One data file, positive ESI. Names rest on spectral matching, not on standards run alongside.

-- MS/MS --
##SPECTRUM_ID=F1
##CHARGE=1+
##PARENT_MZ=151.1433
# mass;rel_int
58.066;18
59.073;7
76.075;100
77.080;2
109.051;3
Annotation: Composition C6H19N2O2+; not identified further. Class: Organonitrogen compounds. Elutes at 0.3 min.
Fragment ions: m/z 76.075 C3H10NO+ (C3H9NO lost); m/z 58.066 C3H8N+ (C3H11NO2 lost)

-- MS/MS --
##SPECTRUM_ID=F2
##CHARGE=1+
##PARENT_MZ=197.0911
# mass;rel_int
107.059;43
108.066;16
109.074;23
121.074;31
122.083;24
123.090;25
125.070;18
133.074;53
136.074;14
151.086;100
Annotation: C9H13N2O3+; most likely C9H12N2O3 as [M+H]+. No structure assigned. Elutes at 1.0 min.
Fragment ions: m/z 151.086 C8H11N2O+ (CH2O2 lost); m/z 136.074 C8H10NO+ (CH3NO2 lost); m/z 133.074 C8H9N2+ (CH2O2 + H2O lost); m/z 125.070 C6H9N2O+ (C3H4O2 lost); m/z 123.090 C7H11N2+ (C2H2O3 lost); m/z 121.074 C7H9N2+ (C2H4O3 lost); m/z 109.074 C6H9N2+ (C3H4O3 lost); m/z 108.066 C3H10NO3+ (C6H3N lost); m/z 107.059 C6H7N2+ (C3H6O3 lost)

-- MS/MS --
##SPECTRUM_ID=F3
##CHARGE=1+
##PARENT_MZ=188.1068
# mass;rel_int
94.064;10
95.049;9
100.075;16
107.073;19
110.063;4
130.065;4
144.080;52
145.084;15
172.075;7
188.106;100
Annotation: Composition C12H14NO+; not identified further. Class: Pyridines and derivatives. Elutes at 1.9 min.
Fragment ions: m/z 188.106 C12H14NO+ (precursor); m/z 172.075 C11H10NO+ (CH4 lost); m/z 144.080 C10H10N+ (C2H4O lost); m/z 130.065 C9H8N+ (C3H6O lost); m/z 100.075 C5H10NO+ (C7H4 lost); m/z 95.049 C6H7O+ (C6H7N lost); m/z 94.064 C6H8N+ (C6H6O lost)

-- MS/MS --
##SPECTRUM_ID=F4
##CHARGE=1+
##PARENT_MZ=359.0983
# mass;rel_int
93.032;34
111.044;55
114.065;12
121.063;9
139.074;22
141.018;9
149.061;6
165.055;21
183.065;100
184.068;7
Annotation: C15H19O10+; most likely C15H18O10 as [M+H]+. No structure assigned. Class: Tannins. Elutes at 2.0 min.
Fragment ions: m/z 183.065 C9H11O4+; m/z 141.018 C6H5O4+; m/z 139.074 C8H11O2+; m/z 121.063 C8H9O+; m/z 111.044 C6H7O2+; m/z 93.032 C6H5O+

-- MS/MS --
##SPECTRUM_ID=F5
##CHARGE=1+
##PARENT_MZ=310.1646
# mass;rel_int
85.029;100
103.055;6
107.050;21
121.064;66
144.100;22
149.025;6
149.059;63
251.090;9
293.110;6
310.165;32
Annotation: Composition C16H24NO5+; not identified further. Elutes at 2.3 min.
Fragment ions: m/z 310.165 C16H24NO5+ (precursor); m/z 251.090 C13H15O5+ (C3H9N lost); m/z 149.059 C9H9O2+; m/z 144.100 C7H14NO2+; m/z 121.064 C8H9O+; m/z 107.050 C7H7O+; m/z 85.029 C4H5O2+

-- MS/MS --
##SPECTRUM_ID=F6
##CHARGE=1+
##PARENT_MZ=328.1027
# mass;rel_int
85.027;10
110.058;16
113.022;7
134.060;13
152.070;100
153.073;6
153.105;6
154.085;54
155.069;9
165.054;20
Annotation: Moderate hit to Acetaminophen glucuronide, CC(O)=Nc1ccc(OC2OC(C(=O)O)C(O)C(O)C2O)cc1; C14H17NO8 as [M+H]+. The formula is firmer than the structure. (Organooxygen compounds). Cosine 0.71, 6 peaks. Elutes at 2.4 min.
Fragment ions: m/z 152.070 C8H10NO2+; m/z 113.022 C5H5O3+; m/z 110.058 C6H8NO+; m/z 85.027 C4H5O2+

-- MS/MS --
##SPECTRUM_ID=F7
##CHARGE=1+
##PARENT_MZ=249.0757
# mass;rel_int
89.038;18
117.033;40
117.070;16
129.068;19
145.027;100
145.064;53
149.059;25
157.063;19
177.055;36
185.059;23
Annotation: C13H13O5+; most likely C13H12O5 as [M+H]+. No structure assigned. Class: Cinnamic acids and derivatives. Elutes at 2.6 min.
Fragment ions: m/z 185.059 C12H9O2+ (CH2O2 + H2O lost); m/z 177.055 C10H9O3+ (C3H4O2 lost); m/z 157.063 C11H9O+ (C2H4O4 lost); m/z 149.059 C9H9O2+; m/z 145.064 C10H9O+; m/z 145.027 C9H5O2+; m/z 129.068 C10H9+; m/z 117.070 C9H9+; m/z 117.033 C8H5O+; m/z 89.038 C7H5+
Ranked candidates for C13H12O5 [M+H]+: COc1cc(C=CC(O)=CC(=O)C=O)ccc1O 0.15; not listed 0.85

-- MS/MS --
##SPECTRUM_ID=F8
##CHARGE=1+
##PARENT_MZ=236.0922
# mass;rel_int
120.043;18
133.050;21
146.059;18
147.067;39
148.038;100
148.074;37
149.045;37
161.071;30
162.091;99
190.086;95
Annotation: C12H14NO4+; most likely C12H13NO4 as [M+H]+. No structure assigned. Elutes at 2.8 min.
Fragment ions: m/z 190.086 C11H12NO2+ (CH2O2 lost); m/z 162.091 C10H12NO+ (C2H2O3 lost); m/z 148.074 C9H10NO+ (C3H4O3 lost); m/z 148.038 C8H6NO2+ (C4H8O2 lost); m/z 146.059 C9H8NO+ (C3H6O3 lost); m/z 133.050 C5H9O4+; m/z 120.043 C7H6NO+

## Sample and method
Species: Homo sapiens
Instrument: maXis
Treatment: shipping simulation
Material: urine
Title: Urine Storage Study 5.16.22
Accession: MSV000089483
